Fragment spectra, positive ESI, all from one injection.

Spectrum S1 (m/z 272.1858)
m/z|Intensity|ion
97.0649|29.3|C6H9O+
111.0806|24.0|C7H11O+
121.1013|27.2|
123.0806|100.0|
137.0963|22.1|
159.1170|23.7|C12H15+
191.1069|25.5|C12H15O2+ loss of C2H11NO2
209.1175|21.0|C12H17O3+ loss of C2H9NO
237.1127|25.6|
255.1231|22.1|
Interpretation: C14H26NO4+; most likely C14H22O4 as [M+NH4]+. No structure assigned. tR 298 s.

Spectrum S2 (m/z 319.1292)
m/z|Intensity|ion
99.0806|12.0|C6H11O+
169.0863|12.1|C9H13O3+
241.0980|9.0|C14H13N2O2+ loss of C2H6O3
255.1140|13.4|C15H15N2O2+ loss of CH2O2 + H2O
259.1077|13.4|C14H15N2O3+ loss of C2H4O2
259.1334|9.6|
273.1238|29.7|C15H17N2O3+ loss of CH2O2
283.1078|18.1|C16H15N2O3+ loss of 2 H2O
301.1186|100.0|C16H17N2O4+ loss of H2O
319.1267|30.5|precursor
Interpretation: C16H19N2O5+; most likely C16H18N2O5 as [M+H]+. No structure assigned. tR 298 s.

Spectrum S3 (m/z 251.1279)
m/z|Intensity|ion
123.0806|8.1|
145.1013|13.1|C11H13+
149.0598|10.9|C9H9O2+
173.0964|11.9|C12H13O+ loss of C2H6O3
177.0547|15.1|C10H9O3+ loss of C4H10O
187.1120|8.1|C13H15O+ loss of CH2O2 + H2O
191.1067|10.4|C12H15O2+ loss of C2H4O2
195.0654|41.8|C10H11O4+ loss of C4H8
233.1175|25.2|C14H17O3+ loss of H2O
251.1279|100.0|precursor
Interpretation: C14H19O4+; most likely C14H18O4 as [M+H]+. No structure assigned. tR 302 s.

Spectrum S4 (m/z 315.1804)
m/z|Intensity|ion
81.0701|8.5|C6H9+
97.0649|8.5|C6H9O+
101.0598|7.2|C5H9O2+
109.0649|59.7|C7H9O+
111.0442|7.6|C6H7O2+
111.0805|13.4|C7H11O+
113.0598|30.8|C6H9O2+
123.0805|22.8|
125.0962|10.2|C8H13O+
169.0861|100.0|C9H13O3+
Interpretation: The ion is C16H27O6+. tR 303 s.

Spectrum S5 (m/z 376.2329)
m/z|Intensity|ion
97.0649|41.8|C6H9O+
99.0441|97.4|C5H7O2+
101.0598|100.0|C5H9O2+
109.0648|32.9|C7H9O+
115.0755|33.1|C6H11O2+
121.1013|30.0|
123.0805|99.1|
169.0861|72.6|C9H13O3+
267.1594|55.8|C15H23O4+
285.1697|38.4|C15H25O5+ loss of C3H9NO2
Interpretation: C18H34NO7+; most likely C18H30O7 as [M+NH4]+. No structure assigned. tR 303 s.

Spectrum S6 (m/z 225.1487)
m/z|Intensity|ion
85.0286|77.3|C4H5O2+
99.0441|76.5|C5H7O2+
107.0856|36.2|C8H11+
109.0649|30.3|C7H9O+
121.1012|29.3|
123.1169|56.2|C9H15+
149.0963|32.2|C10H13O+ loss of C3H8O2
167.1068|35.4|C10H15O2+ loss of C3H6O
207.1381|100.0|C13H19O2+ loss of H2O
225.1487|37.3|precursor
Interpretation: C13H21O3+; most likely C13H20O3 as [M+H]+. No structure assigned. tR 304 s.

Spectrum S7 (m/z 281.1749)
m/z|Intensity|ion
83.0493|41.5|C5H7O+
109.0650|38.9|C7H9O+
109.1013|64.6|C8H13+
111.0442|71.5|C6H7O2+
123.0805|30.0|
153.1273|29.6|C10H17O+
245.1537|27.8|C16H21O2+ loss of 2 H2O
263.1278|31.9|
263.1644|32.3|C16H23O3+ loss of H2O
281.1748|100.0|precursor
Interpretation: The ion is C16H25O4+. tR 304 s.

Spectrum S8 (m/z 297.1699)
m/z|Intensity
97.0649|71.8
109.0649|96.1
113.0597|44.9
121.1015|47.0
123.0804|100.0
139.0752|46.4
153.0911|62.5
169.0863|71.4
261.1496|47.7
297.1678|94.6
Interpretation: No annotation. tR 304 s.

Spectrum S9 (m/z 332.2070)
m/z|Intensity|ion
109.0649|35.6|C7H9O+
111.0806|14.9|C7H11O+
113.0598|37.2|C6H9O2+
123.0806|16.0|
125.0962|11.8|C8H13O+
153.0911|12.4|C9H13O2+
169.0861|100.0|C9H13O3+
171.1018|11.6|C9H15O3+
279.1591|13.4|C16H23O4+ loss of 2 H2O + NH3
297.1701|15.8|C16H25O5+ loss of H2O + NH3
Interpretation: C16H30NO6+; most likely C16H26O6 as [M+NH4]+. No structure assigned. tR 305 s.

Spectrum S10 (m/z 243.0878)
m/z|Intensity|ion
172.0870|15.7|C10H10N3+ loss of C2HNO2
174.1027|1.1|
190.0975|0.8|
198.0661|2.2|C11H8N3O+ loss of CH3NO
200.0818|3.3|C11H10N3O+ loss of HNCO
216.0770|15.4|C11H10N3O2+ loss of HCN
218.0927|1.3|
243.0878|100.0|precursor
Interpretation: [M+H]+ of lumichrome (C12H10N4O2); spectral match. Cc1cc2nc3nc(O)nc(O)c3nc2cc1C A positional isomer or stereoisomer could give the same spectrum. Belongs to Organoheterocyclic compounds / Pteridines and derivatives. tR 308 s.

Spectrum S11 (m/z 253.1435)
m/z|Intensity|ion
115.0755|37.7|
123.0806|52.9|
133.1013|31.2|
147.1170|34.6|C11H15+
175.1120|48.6|C12H15O+ loss of C2H6O3
193.1226|37.1|C12H17O2+ loss of C2H4O2
207.1381|43.7|C13H19O2+ loss of CH2O2
217.1227|58.5|C14H17O2+ loss of 2 H2O
235.1332|100.0|C14H19O3+ loss of H2O
253.1428|34.9|precursor
Interpretation: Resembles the [M+H-H2O]+ spectrum of artemisinin (CC1CCC2C(C)C(=O)OC3OC4(C)CCC1C32OO4, m/z 265.1434); the precursor differs by -C. That gives C14H21O4+. The link is tentative. tR 308 s.

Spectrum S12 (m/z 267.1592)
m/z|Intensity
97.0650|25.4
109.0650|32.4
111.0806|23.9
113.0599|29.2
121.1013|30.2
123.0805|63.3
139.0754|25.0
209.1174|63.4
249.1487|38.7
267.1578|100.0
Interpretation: Not annotated. tR 308 s.

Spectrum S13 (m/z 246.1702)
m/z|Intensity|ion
107.0856|28.9|C8H11+
109.0649|33.1|C7H9O+
123.1169|39.4|C9H15+
135.0806|55.8|C9H11O+
165.1277|27.6|C11H17O+ loss of CH7NO3
175.1120|28.4|C12H15O+ loss of H9NO3
183.1382|25.4|C11H19O2+ loss of CH5NO2
193.1226|100.0|C12H17O2+ loss of 2 H2O + NH3
211.1331|37.9|C12H19O3+ loss of H2O + NH3
228.2325|53.8|
Interpretation: C12H24NO4+; most likely C12H20O4 as [M+NH4]+. No structure assigned. tR 310 s.
Possible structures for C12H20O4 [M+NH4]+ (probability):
4-hydroxy-3,5-dimethyl-6-[(2S)-4-oxopentan-2-yl]oxan-2-one, CC(=O)CC(C)C1OC(=O)C(C)C(O)C1C 15%
none of these 85%

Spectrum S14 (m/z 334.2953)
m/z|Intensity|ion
88.0758|3.4|C4H10NO+
97.0649|1.0|C6H9O+
113.0599|1.2|C6H9O2+
114.0915|1.9|C6H12NO+
131.0704|1.0|C6H11O3+
132.1020|10.9|C6H14NO2+
150.1127|14.0|C6H16NO3+
272.2588|1.9|C16H34NO2+ loss of C2H6O2
290.2693|4.3|C16H36NO3+ loss of C2H4O
334.2956|100.0|precursor
Interpretation: The ion is C18H40NO4+. tR 312 s.

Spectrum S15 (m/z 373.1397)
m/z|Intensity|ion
122.0602|12.9|C7H8NO+
138.0551|12.5|C7H8NO2+
148.0759|41.3|C9H10NO+
164.0707|19.6|C9H10NO2+
166.0501|23.1|C8H8NO3+
192.0657|32.3|C10H10NO3+
313.1185|21.9|C17H17N2O4+ loss of C2H4O2
317.1499|18.9|C17H21N2O4+ loss of C2O2
345.1449|12.4|C18H21N2O5+ loss of CO
373.1396|100.0|precursor
Interpretation: Best ion formula, uncertain: C19H21N2O6+. tR 314 s.

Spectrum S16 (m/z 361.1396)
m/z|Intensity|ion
186.0916|10.4|C12H12NO+
227.1180|13.2|C14H15N2O+
255.1131|44.6|C15H15N2O2+
273.1237|100.0|C15H17N2O3+ loss of C3H4O3
283.1080|44.9|C16H15N2O3+ loss of C2H6O3
301.1186|46.9|C16H17N2O4+ loss of C2H4O2
315.1341|12.7|C17H19N2O4+ loss of CH2O2
333.1451|20.7|C17H21N2O5+ loss of CO
343.1277|13.0|
361.1368|39.3|precursor
Interpretation: C18H21N2O6+; most likely C18H20N2O6 as [M+H]+. No structure assigned. tR 314 s.
Possible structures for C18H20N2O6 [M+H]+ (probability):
CC1=C(CCC(=O)O)C(=Cc2[nH]c(C=O)c(C)c2CCC(=O)O)NC1=O (in silico) 9%
Cc1c(-c2[nH]c(C=O)c(CCC(=O)O)c2C)[nH]c(C=O)c1CCC(=O)O (in silico) 3%
Cc1c(C=O)[nH]c(-c2[nH]c(C=O)c(C)c2CCC(=O)O)c1CCC(=O)O (in silico) 3%
none of these 85%

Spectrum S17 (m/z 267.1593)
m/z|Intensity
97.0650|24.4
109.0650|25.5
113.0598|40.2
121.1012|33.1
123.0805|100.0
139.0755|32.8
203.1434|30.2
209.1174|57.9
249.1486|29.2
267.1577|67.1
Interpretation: Not annotated. tR 314 s.

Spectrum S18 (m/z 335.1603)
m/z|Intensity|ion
122.0602|9.2|C7H8NO+
123.0807|1.5|
132.1020|4.2|C6H14NO2+
133.1059|1.6|
136.0758|12.2|C8H10NO+
150.1127|5.0|C6H16NO3+
151.1163|2.6|
164.0708|100.0|C9H10NO2+
182.0814|74.3|C9H12NO3+
291.2725|2.1|
Interpretation: The ion is C17H23N2O5+. tR 315 s.
Possible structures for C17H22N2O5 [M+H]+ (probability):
CC(=O)c1c(C)[nH]c(C(=O)N2CC3COCCC3(C(=O)O)C2)c1C 18%
none of these 82%

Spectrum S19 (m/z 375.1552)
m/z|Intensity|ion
97.0649|19.3|C6H9O+
115.0755|22.5|C6H11O2+
123.0806|7.5|
152.0708|43.9|C8H10NO2+
169.0860|6.3|C9H13O3+
194.0815|100.0|C10H12NO3+
255.1129|8.4|C15H15N2O2+
283.1071|5.8|C16H15N2O3+ loss of C3H8O3
287.1398|7.1|C16H19N2O3+ loss of C3H4O3
347.1569|6.0|
Interpretation: Ion C19H23N2O6+; neutral C19H22N2O6, RDBE 10; structure open. tR 316 s.

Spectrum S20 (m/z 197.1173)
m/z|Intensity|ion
95.0856|42.4|C7H11+
107.0856|30.2|C8H11+ loss of C3H6O3
109.1013|73.5|C8H13+ loss of C3H4O3
121.1013|34.6|
123.0805|81.0|
137.0962|65.9|
139.0754|44.6|C8H11O2+ loss of C3H6O
155.1068|100.0|C9H15O2+ loss of C2H2O
179.1068|46.2|C11H15O2+ loss of H2O
197.1172|70.2|precursor
Interpretation: The ion is C11H17O3+. tR 317 s.

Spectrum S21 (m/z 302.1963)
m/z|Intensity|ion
97.0649|31.0|C6H9O+
101.0598|38.2|C5H9O2+
113.0598|56.4|C6H9O2+
121.1013|45.6|
123.0806|100.0|
149.0964|29.6|C10H13O+
167.1069|70.6|C10H15O2+
209.1174|56.4|C12H17O3+ loss of C3H11NO2
249.1488|26.3|C15H21O3+ loss of 2 H2O + NH3
267.1598|30.6|C15H23O4+ loss of H2O + NH3
Interpretation: The ion is C15H28NO5+. tR 318 s.

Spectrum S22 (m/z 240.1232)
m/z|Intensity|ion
117.0700|31.2|C9H9+
119.0857|11.9|C9H11+
131.0856|15.9|C10H11+
159.0806|55.4|C11H11O+ loss of CH7NO3
161.0962|22.5|C11H13O+ loss of CH5NO3
163.0755|26.0|C10H11O2+ loss of C2H7NO2
177.0912|100.0|C11H13O2+ loss of CH5NO2
187.0755|13.3|C12H11O2+ loss of 2 H2O + NH3
205.0861|58.4|C12H13O3+ loss of H2O + NH3
223.0968|15.9|C12H15O4+ loss of NH3
Interpretation: C12H18NO4+; most likely C12H14O4 as [M+NH4]+. No structure assigned. tR 320 s.

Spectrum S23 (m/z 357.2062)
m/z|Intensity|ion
93.0700|15.9|C7H9+
105.0700|7.8|C8H9+
121.1012|8.2|
123.0805|17.3|
131.0855|7.9|C10H11+
137.0598|10.3|C8H9O2+
159.0806|14.0|C11H11O+
177.0911|16.4|C11H13O2+
283.1332|7.9|C18H19O3+ loss of C4H10O
357.2066|100.0|precursor
Interpretation: The ion is C22H29O4+. tR 321 s.

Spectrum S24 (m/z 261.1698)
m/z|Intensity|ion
87.0442|1.6|
89.0599|100.0|C4H9O2+
99.0442|9.9|C5H7O2+
109.1014|1.4|
111.0806|2.8|
123.1168|3.5|
129.0913|1.4|
133.0861|61.9|
155.1068|26.9|C9H15O2+
261.1706|10.2|precursor
Interpretation: The ion is C13H25O5+. tR 321 s.

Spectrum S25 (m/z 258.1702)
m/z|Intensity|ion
100.0394|19.2|
107.0857|17.3|C8H11+
118.0499|18.9|
123.1170|17.7|C9H15+
125.0962|28.9|C8H13O+
159.1170|30.2|C12H15+ loss of CH9NO4
163.1119|18.2|C11H15O+ loss of C2H9NO3
177.1276|33.7|C12H17O+ loss of CH7NO3
205.1225|100.0|C13H17O2+ loss of 2 H2O + NH3
223.1332|44.2|C13H19O3+ loss of H2O + NH3
Interpretation: The ion is C13H24NO4+. tR 322 s.

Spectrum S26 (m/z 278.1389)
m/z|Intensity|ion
84.0446|36.5|C4H6NO+
93.0700|65.3|C7H9+
107.0857|14.3|C8H11+
114.0551|30.7|C5H8NO2+
121.1013|97.9|
130.0500|33.2|C5H8NO3+
131.0857|22.2|C10H11+
142.0500|25.6|C6H8NO3+
149.0963|100.0|C10H13O+
278.1390|28.0|precursor
Interpretation: The ion is C15H20NO4+. tR 323 s.

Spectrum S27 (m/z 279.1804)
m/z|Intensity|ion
89.0598|100.0|C4H9O2+
93.0700|4.3|C7H9+
99.0441|5.4|C5H7O2+
122.1046|5.4|
133.0860|72.8|
149.0236|6.3|
149.0963|4.4|C10H13O+
150.0997|6.4|
155.1068|18.9|
261.1705|13.6|C13H25O5+ loss of H2O
Interpretation: C13H27O6+; most likely C13H26O6 as [M+H]+. No structure assigned. tR 323 s.

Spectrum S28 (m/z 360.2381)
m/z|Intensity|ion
95.0856|43.8|C7H11+
97.0649|100.0|C6H9O+
99.0442|78.3|C5H7O2+
109.1014|44.9|C8H13+
111.0806|65.6|C7H11O+
113.0598|88.8|C6H9O2+
121.1014|50.1|
123.0806|98.7|
139.0755|74.7|C8H11O2+
179.1069|51.8|C11H15O2+
Interpretation: C18H34NO6+; most likely C18H30O6 as [M+NH4]+. No structure assigned. tR 324 s.

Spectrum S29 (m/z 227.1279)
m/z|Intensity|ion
107.0856|13.0|C8H11+
109.0649|30.3|C7H9O+
121.1012|32.2|
123.0805|100.0|
135.0805|12.9|C9H11O+ loss of C3H8O3
149.0963|24.6|C10H13O+ loss of C2H6O3
163.1118|14.9|C11H15O+ loss of CH2O2 + H2O
169.0861|53.3|C9H13O3+ loss of C3H6O
191.1067|18.3|C12H15O2+ loss of 2 H2O
209.1171|11.9|C12H17O3+ loss of H2O
Interpretation: The ion is C12H19O4+. tR 325 s.

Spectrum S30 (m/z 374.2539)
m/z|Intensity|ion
97.0649|77.0|C6H9O+
99.0443|36.2|C5H7O2+
111.0807|46.2|C7H11O+
115.0753|38.1|C6H11O2+
123.0806|100.0|
137.0961|38.0|
139.0755|42.8|C8H11O2+
153.0912|58.2|C9H13O2+
169.0861|51.7|C9H13O3+
195.1018|40.5|C11H15O3+
Interpretation: C19H36NO6+; most likely C19H32O6 as [M+NH4]+. No structure assigned. tR 326 s.

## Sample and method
Sample origin: Pseudo-nitzschia cuspidata
Mass spectrometer: Q Exactive
Method: Q Exactive
Treatment: jasmonic acid
Project: 220420 PcuspJA EnvMetabOrbi
